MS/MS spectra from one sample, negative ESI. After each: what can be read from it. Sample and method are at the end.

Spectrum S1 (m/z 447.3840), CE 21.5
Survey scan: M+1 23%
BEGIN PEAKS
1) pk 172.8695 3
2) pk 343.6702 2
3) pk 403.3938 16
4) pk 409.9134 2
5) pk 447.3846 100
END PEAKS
Composition C29H51O3-; not identified further. Confidence 0.94. It comes off at 14.1 min.
Fragment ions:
- 403.3938: C28H51O- (loss of CO2)
- 447.3846: precursor

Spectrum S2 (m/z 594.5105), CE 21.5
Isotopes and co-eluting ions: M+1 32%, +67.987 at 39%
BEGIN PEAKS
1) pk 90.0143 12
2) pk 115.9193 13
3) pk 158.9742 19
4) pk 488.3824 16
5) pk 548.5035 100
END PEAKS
Composition C36H68NO5-; not identified further. Confidence 0.92. It comes off at 14.1 min.
Fragment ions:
- 548.5035: C35H66NO3- (loss of CH2O2)

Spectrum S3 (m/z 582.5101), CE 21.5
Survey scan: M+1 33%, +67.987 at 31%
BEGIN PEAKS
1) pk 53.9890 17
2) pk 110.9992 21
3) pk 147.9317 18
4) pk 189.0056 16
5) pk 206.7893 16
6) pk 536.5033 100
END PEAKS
Composition C35H68NO5-; not identified further. Class: Sphingolipids. Confidence 0.98. It comes off at 14.3 min.
Fragment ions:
- 536.5033: C34H66NO3- (loss of CH2O2)

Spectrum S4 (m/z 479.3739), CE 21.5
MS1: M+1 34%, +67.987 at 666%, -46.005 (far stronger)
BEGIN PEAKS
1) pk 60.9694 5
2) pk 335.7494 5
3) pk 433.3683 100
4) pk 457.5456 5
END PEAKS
Composition C29H51O5-; not identified further. Confidence 0.96. It comes off at 14.8 min.
Fragment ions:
- 433.3683: C28H49O3- (loss of CH2O2)

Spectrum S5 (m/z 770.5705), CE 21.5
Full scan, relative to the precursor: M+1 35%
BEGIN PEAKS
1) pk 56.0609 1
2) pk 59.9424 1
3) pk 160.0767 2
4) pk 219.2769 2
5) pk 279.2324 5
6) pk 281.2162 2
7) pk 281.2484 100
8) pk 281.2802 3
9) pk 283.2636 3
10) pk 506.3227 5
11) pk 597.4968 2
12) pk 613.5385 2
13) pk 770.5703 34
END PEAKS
C43H81NO8P-; most likely C43H82NO8P as [M-H]-. No structure assigned. Class: Glycerophospholipids. Confidence 0.98. It comes off at 14.9 min.
Fragment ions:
- 279.2324: C18H31O2-
- 281.2484: C18H33O2-
- 770.5703: precursor
Possible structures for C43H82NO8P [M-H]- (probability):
- PE-NMe2(18:1(11Z)/18:1(9Z)), CCCCCCC=CCCCCCCCCCC(=O)OCC(COP(=O)(O)OCCN(C)C)OC(=O)CCCCCCCC=CCCCCCCCC: 14%
- other: 86%

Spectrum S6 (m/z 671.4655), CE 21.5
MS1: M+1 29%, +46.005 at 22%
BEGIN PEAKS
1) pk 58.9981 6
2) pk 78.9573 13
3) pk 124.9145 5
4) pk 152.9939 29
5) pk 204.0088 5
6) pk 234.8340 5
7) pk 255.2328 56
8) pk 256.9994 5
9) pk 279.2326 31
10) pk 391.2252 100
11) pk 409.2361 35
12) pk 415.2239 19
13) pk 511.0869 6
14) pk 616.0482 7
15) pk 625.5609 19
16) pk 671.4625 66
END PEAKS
Composition C37H68O8P-; not identified further. Class: Glycerophospholipids. Confidence 1.00. It comes off at 15.8 min.
Fragment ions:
- 255.2328: C16H31O2-
- 279.2326: C18H31O2-
- 391.2252: C19H36O6P-
- 409.2361: C19H38O7P-
- 415.2239: C21H36O6P-
- 671.4625: precursor

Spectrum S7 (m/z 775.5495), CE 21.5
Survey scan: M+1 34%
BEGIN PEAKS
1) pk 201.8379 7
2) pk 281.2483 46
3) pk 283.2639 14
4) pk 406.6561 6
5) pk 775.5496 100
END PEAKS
C42H80O10P-; most likely C42H81O10P as [M-H]-. No structure assigned. Class: Glycerophospholipids. Confidence 0.90. It comes off at 15.8 min.
Fragment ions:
- 281.2483: C18H33O2-
- 283.2639: C18H35O2-
- 775.5496: precursor

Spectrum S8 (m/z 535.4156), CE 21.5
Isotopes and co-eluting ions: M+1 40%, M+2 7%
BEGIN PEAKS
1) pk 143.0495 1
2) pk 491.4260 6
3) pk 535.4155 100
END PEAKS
Composition C36H55O3-; not identified further. Confidence 0.93. It comes off at 16.2 min.
Fragment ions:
- 143.0495: C10H7O-
- 491.4260: C35H55O- (loss of CO2)
- 535.4155: precursor

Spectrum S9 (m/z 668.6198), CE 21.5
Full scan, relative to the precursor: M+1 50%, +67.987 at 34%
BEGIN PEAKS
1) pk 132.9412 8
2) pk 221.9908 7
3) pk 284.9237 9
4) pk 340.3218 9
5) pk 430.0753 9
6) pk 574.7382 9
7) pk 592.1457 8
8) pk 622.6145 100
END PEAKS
Composition C41H82NO5-; not identified further. Class: Sphingolipids. Confidence 0.98. It comes off at 22.2 min.
Fragment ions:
- 340.3218: C21H42NO2-
- 622.6145: C40H80NO3- (loss of CH2O2)

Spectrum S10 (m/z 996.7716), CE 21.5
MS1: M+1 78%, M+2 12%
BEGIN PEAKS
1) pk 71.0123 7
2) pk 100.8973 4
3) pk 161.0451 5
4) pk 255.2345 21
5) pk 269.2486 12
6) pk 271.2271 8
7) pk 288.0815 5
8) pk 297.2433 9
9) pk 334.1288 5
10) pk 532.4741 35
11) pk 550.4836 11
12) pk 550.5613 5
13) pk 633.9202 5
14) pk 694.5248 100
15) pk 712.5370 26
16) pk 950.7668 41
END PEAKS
Composition C57H106NO12-; not identified further. Class: Sphingolipids. Confidence 0.91. It comes off at 22.3 min.
Fragment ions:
- 161.0451: C6H9O5-
- 269.2486: C17H33O2-
- 271.2271: C16H31O3-
- 297.2433: C18H33O3-
- 334.1288: C17H20NO6-
- 550.4836: C34H64NO4-
- 694.5248: C40H72NO8-
- 712.5370: C40H74NO9-
- 950.7668: C56H104NO10- (loss of CH2O2)

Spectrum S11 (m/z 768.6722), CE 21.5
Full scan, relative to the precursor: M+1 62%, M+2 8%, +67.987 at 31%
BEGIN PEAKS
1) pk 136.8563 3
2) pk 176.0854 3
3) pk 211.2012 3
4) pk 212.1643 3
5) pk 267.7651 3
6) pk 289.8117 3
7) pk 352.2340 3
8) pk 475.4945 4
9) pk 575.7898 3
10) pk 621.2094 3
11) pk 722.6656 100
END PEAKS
Composition C46H90NO7-; not identified further. Confidence 0.98. It comes off at 23.6 min.
Fragment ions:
- 722.6656: C45H88NO5- (loss of CH2O2)

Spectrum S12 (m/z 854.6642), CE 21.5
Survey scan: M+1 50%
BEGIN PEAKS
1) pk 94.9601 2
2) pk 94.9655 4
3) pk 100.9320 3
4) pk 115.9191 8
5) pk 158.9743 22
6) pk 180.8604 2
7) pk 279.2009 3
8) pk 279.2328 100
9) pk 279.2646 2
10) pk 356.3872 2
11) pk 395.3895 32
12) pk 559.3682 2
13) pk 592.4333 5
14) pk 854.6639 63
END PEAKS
C49H93NO8P-; most likely C49H94NO8P as [M-H]-. No structure assigned. Class: Glycerophospholipids. Confidence 0.99. It comes off at 24.5 min.
Fragment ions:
- 279.2328: C18H31O2-
- 395.3895: C26H51O2-
- 592.4333: C31H63NO7P-
- 854.6639: precursor

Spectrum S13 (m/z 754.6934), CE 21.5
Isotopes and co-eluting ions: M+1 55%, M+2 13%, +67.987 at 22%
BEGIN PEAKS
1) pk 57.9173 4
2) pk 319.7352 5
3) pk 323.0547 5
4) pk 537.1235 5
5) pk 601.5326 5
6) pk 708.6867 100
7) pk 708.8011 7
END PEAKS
Composition C46H92NO6-; not identified further. Class: Sphingolipids. Confidence 0.96. It comes off at 25.0 min.
Fragment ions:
- 708.6867: C45H90NO4- (loss of CH2O2)

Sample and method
Source: Solanum lycopersicum
Instrument: Thermo Q Exactive Plus Orbitrap
This injection: strain: Moneymaker; treatment: hypoxia (48 h waterlogging); method: C30 reversed phase, negative mode; extract: isopropanol/chloroform/methanol lipid extraction; material: roots
Data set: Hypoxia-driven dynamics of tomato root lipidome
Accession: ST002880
